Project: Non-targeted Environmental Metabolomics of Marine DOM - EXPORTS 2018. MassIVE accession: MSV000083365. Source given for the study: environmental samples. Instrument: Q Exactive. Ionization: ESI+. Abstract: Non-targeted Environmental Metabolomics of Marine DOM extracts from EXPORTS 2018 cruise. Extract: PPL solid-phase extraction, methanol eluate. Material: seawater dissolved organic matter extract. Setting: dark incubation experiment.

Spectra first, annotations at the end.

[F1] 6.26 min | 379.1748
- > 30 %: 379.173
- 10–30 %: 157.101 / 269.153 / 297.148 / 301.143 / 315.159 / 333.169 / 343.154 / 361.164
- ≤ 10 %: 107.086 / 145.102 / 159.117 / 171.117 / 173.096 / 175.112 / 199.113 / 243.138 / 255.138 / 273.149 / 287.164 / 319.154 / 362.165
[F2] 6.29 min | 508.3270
- > 30 %: 110.096 [C7H12N+] / 490.316 [C28H44NO6+] / 508.327 [C28H46NO7+ precursor]
- 10–30 %: 434.327 [C26H44NO4+] / 472.306 [C28H42NO5+]
- ≤ 10 %: 81.070 [C6H9+] / 91.054 / 93.070 [C7H9+] / 95.049 / 95.086 / 105.070 / 109.065 [C7H9O+] / 121.064 / 131.085 / 135.080 / 143.086 / 145.101 / 150.128 / 151.075 / 416.317 [C26H42NO3+] / 454.297 / 490.239
[F3] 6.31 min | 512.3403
- > 30 %: 494.330 [C28H48NO4S+] / 512.342 [C28H50NO5S+ precursor]
- 10–30 %: 84.081 [C5H10N+] / 107.086 [C8H11+] / 446.363 [C28H48NO3+] / 465.305 [C27H45O4S+] / 477.213
- ≤ 10 %: 81.070 [C6H9+] / 93.070 [C7H9+] / 105.070 [C8H9+] / 109.065 [C7H9O+] / 109.101 [C8H13+] / 119.086 [C9H11+] / 121.101 [C9H13+] / 123.080 / 133.101 [C10H13+] / 135.117 [C10H15+] / 145.101 [C11H13+] / 149.096 [C10H13O+] / 159.117 [C12H15+] / 413.197 / 459.201
[F4] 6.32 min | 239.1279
- > 30 %: 85.029 [C4H5O2+] / 95.086 [C7H11+] / 97.065 [C6H9O+] / 107.086 [C8H11+] / 125.096 [C8H13O+] / 137.096 [C9H13O+] / 139.075 [C8H11O2+] / 161.096 [C11H13O+] / 163.075 [C10H11O2+] / 179.107 [C11H15O2+] / 197.117 [C11H17O3+] / 203.107 [C13H15O2+] / 221.117 [C13H17O3+] / 239.128 [C13H19O4+ precursor]
- 10–30 %: 95.049 [C6H7O+] / 109.065 [C7H9O+] / 113.096 [C7H13O+] / 121.065 [C8H9O+] / 153.091 [C9H13O2+] / 155.107 [C9H15O2+] / 181.086 [C10H13O3+] / 193.122 [C12H17O2+]
[F5] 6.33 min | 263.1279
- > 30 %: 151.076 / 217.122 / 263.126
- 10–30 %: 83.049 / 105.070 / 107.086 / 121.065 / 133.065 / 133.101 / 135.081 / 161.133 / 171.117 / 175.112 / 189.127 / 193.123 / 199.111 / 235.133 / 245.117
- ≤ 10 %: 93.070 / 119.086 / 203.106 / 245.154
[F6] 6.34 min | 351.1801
- > 30 %: 287.164 [C18H23O3+] / 333.170 [C19H25O5+] / 351.179 [C19H27O6+ precursor]
- 10–30 %: 107.085 [C8H11+] / 119.086 [C9H11+] / 133.101 [C10H13+] / 153.091 [C9H13O2+] / 163.112 [C11H15O+] / 164.070 / 185.133 [C14H17+] / 191.107 [C12H15O2+] / 227.143 [C16H19O+] / 245.154 [C16H21O2+] / 259.169 [C17H23O2+] / 269.153 [C18H21O2+] / 273.149 [C17H21O3+] / 287.128 [C17H19O4+] / 291.159 [C17H23O4+] / 293.136 / 305.175 [C18H25O4+] / 315.159 [C19H23O4+] / 333.133
[F7] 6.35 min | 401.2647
- > 30 %: 210.149 [C12H20NO2+] / 369.239 [C19H33N2O5+]
- 10–30 %: 100.112 [C6H14N+] / 111.044 [C6H7O2+] / 182.154 [C11H20NO+] / 228.160 [C12H22NO3+] / 242.175 [C13H24NO3+] / 259.202 [C13H27N2O3+] / 337.213 [C18H29N2O4+] / 401.260 [C20H37N2O6+ precursor]
- ≤ 10 %: 97.065 [C6H9O+] / 114.091 [C6H12NO+] / 121.101 / 123.042 / 128.071 [C6H10NO2+] / 137.058 / 140.070 / 147.117 / 209.165 / 227.175 [C12H23N2O2+] / 366.163 / 383.143
[F8] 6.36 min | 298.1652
- > 30 %: 263.128 [C15H19O4+] / 281.139 [C15H21O5+]
- 10–30 %: 217.123 [C14H17O2+] / 235.133 [C14H19O3+]
- ≤ 10 %: 83.049 / 121.065 [C8H9O+] / 135.080 [C9H11O+] / 151.075 / 163.076 [C10H11O2+] / 165.128 / 175.112 [C12H15O+] / 179.070 [C10H11O3+] / 181.086 / 189.127 [C13H17O+] / 193.122 [C12H17O2+] / 198.149 / 199.112 [C14H15O+] / 199.152 / 221.118 / 245.117 [C15H17O3+] / 263.163
[F9] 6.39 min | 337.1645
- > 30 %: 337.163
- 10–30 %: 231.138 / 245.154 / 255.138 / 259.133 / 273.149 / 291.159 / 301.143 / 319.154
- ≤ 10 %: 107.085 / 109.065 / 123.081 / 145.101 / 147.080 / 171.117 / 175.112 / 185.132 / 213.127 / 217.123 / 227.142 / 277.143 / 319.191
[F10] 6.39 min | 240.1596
- > 30 %: 205.122 [C13H17O2+] / 223.133 [C13H19O3+]
- 10–30 %: 83.049 [C5H7O+] / 95.086 [C7H11+] / 111.080 [C7H11O+] / 123.080 / 139.075 [C8H11O2+] / 149.060 / 167.070 [C9H11O3+] / 177.127 [C12H17O+] / 240.159 [C13H22NO3+ precursor]
- ≤ 10 %: 93.070 [C7H9+] / 97.065 / 109.065 / 113.060 [C6H9O2+] / 121.065 [C8H9O+] / 125.060 / 125.096 [C8H13O+] / 159.117 [C12H15+] / 163.112 [C11H15O+] / 165.091 [C10H13O2+] / 208.133
[F11] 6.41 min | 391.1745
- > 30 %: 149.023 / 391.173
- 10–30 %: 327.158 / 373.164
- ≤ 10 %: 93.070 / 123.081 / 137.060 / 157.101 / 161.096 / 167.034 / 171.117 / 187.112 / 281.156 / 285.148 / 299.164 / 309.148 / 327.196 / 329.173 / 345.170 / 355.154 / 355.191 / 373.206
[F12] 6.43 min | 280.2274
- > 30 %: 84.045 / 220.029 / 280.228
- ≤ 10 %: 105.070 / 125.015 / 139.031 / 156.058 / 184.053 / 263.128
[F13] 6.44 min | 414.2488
- > 30 %: 95.049 [C6H7O+] / 97.065 [C6H9O+] / 125.060 [C7H9O2+] / 156.138 [C9H18NO+] / 165.091 [C10H13O2+] / 196.170 [C12H22NO+] / 201.076 [C9H13O5+] / 241.107 [C12H17O5+] / 259.118 [C12H19O6+] / 396.238 [C21H34NO6+] / 414.249 [C21H36NO7+ precursor]
- 10–30 %: 83.049 [C5H7O+] / 93.070 [C7H9+] / 95.086 [C7H11+] / 109.065 [C7H9O+] / 109.101 [C8H13+] / 137.096 [C9H13O+] / 143.070 [C7H11O3+] / 155.070 [C8H11O3+] / 333.169 [C19H25O5+] / 361.164 / 379.175
[F14] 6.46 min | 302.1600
- > 30 %: 87.044 [C4H7O2+] / 103.039 [C4H7O3+] / 121.065 [C8H9O+] / 135.080 [C9H11O+]
- 10–30 %: 93.070 [C7H9+] / 133.065 [C9H9O+] / 147.081 [C10H11O+] / 149.096 [C10H13O+] / 153.091 [C9H13O2+] / 159.081 [C11H11O+] / 161.096 [C11H13O+] / 165.091 [C10H13O2+] / 179.107 [C11H15O2+] / 221.117 [C13H17O3+] / 225.112 [C12H17O4+] / 285.134 [C14H21O6+]
- ≤ 10 %: 107.085 [C8H11+] / 109.065 [C7H9O+] / 121.101 [C9H13+] / 177.091 [C11H13O2+] / 183.102 [C10H15O3+] / 239.128 [C13H19O4+]
[F15] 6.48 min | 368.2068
- > 30 %: 190.159 [C13H20N+] / 245.154 [C16H21O2+] / 287.164 [C18H23O3+] / 305.175 [C18H25O4+] / 315.159 [C19H23O4+] / 333.133 / 333.170 [C19H25O5+] / 351.143 / 351.181 [C19H27O6+]
- 10–30 %: 145.102 [C11H13+] / 171.117 [C13H15+] / 173.132 [C13H17+] / 199.148 [C15H19+] / 227.142 [C16H19O+] / 255.138 [C17H19O2+] / 259.133 [C16H19O3+] / 259.169 [C17H23O2+] / 269.154 [C18H21O2+] / 273.148 [C17H21O3+] / 287.128 [C17H19O4+] / 305.138 [C17H21O5+] / 368.211 [C19H30NO6+ precursor]
[F16] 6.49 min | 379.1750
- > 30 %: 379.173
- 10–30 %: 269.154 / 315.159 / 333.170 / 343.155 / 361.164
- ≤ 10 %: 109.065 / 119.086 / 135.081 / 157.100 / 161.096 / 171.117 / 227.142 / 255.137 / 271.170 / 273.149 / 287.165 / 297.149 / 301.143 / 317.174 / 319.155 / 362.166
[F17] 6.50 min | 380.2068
- > 30 %: 205.122 [C13H17O2+] / 247.133 [C15H19O3+] / 299.164 [C19H23O3+] / 327.159 [C20H23O4+] / 345.170 [C20H25O5+] / 363.181 [C20H27O6+]
- 10–30 %: 97.065 [C6H9O+] / 99.044 [C5H7O2+] / 233.117 [C14H17O3+] / 281.154 [C19H21O2+] / 285.149 [C18H21O3+] / 303.159 [C18H23O4+] / 309.149 [C20H21O3+] / 317.138 [C18H21O5+] / 317.175 [C19H25O4+] / 345.133 / 363.143
- ≤ 10 %: 123.045 [C7H7O2+] / 171.117 [C13H15+] / 229.122 [C15H17O2+] / 257.154 [C17H21O2+] / 271.169 [C18H23O2+]
[F18] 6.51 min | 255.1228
- > 30 %: 135.080 [C9H11O+] / 181.086 [C10H13O3+] / 195.102 [C11H15O3+]
- ≤ 10 %: 93.070 / 95.086 / 97.065 / 107.086 / 121.065 [C8H9O+] / 121.101 / 123.080 / 131.086 / 137.096 / 149.096 [C10H13O+] / 159.081 [C11H11O+] / 163.075 [C10H11O2+] / 177.091 [C11H13O2+] / 179.107 / 187.076 / 191.107 / 209.117 [C12H17O3+] / 237.112 / 237.149
[F19] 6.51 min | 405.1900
- > 30 %: 405.189 [C22H29O7+ precursor]
- 10–30 %: 387.182 [C22H27O6+]
- ≤ 10 %: 95.049 [C6H7O+] / 97.065 [C6H9O+] / 107.086 [C8H11+] / 109.065 [C7H9O+] / 121.101 [C9H13+] / 123.081 / 145.102 [C11H13+] / 147.081 [C10H11O+] / 157.101 [C12H13+] / 211.148 [C16H19+] / 267.138 [C18H19O2+] / 281.153 [C19H21O2+] / 295.167 / 323.164 [C21H23O3+] / 341.174 [C21H25O4+] / 359.186 [C21H27O5+] / 361.161 / 369.169 [C22H25O5+] / 373.126 / 387.141
[F20] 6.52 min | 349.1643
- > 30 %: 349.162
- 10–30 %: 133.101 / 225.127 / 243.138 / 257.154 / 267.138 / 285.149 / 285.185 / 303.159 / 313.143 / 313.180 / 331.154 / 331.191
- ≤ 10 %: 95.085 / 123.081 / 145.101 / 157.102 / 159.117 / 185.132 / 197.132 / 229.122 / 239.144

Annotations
F1 (379.1748): Unassigned.
F2 (508.3270): Composition C28H46NO7+; not identified further.
F3 (512.3403): Best ion formula, uncertain: C28H50NO5S+.
F4 (239.1279): C13H19O4+; most likely C13H18O4 as [M+H]+. No structure assigned.
F5 (263.1279): Not annotated.
F6 (351.1801): C19H27O6+; most likely C19H26O6 as [M+H]+. No structure assigned.
F7 (401.2647): C20H37N2O6+; most likely C20H36N2O6 as [M+H]+. No structure assigned. Class: Fatty Acyls.
Chance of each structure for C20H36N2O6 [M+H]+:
- COC(=O)CCCCC(=O)NCCCCCCNC(=O)CCCCC(=O)OC 24%
- O=C(O)CCCCCC(=O)NCCCCCCNC(=O)CCCCCC(=O)O 3%
- something else 73%
F8 (298.1652): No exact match. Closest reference: Ambrosic acid, C=C(C(=O)O)C1CC2(C)C(=O)CCC23OC1CC3C ([M+NH4]+ 282.1700), shifted by +15.9949 (+O). So [M+NH4]+ of C15H20O5. Treat the relationship as a lead only.
F9 (337.1645): Unknown.
F10 (240.1596): Composition C13H22NO3+; not identified further.
F11 (391.1745): Unknown.
F12 (280.2274): Not annotated.
F13 (414.2488): Composition C21H36NO7+; not identified further.
F14 (302.1600): C14H24NO6+; most likely C14H20O6 as [M+NH4]+. No structure assigned.
F15 (368.2068): Composition C19H30NO6+; not identified further.
F16 (379.1750): Unassigned.
F17 (380.2068): C20H30NO6+; most likely C20H26O6 as [M+NH4]+. No structure assigned.
F18 (255.1228): C13H19O5+; most likely C13H18O5 as [M+H]+. No structure assigned.
F19 (405.1900): Best ion formula, uncertain: C22H29O7+.
F20 (349.1643): No confident match or formula.
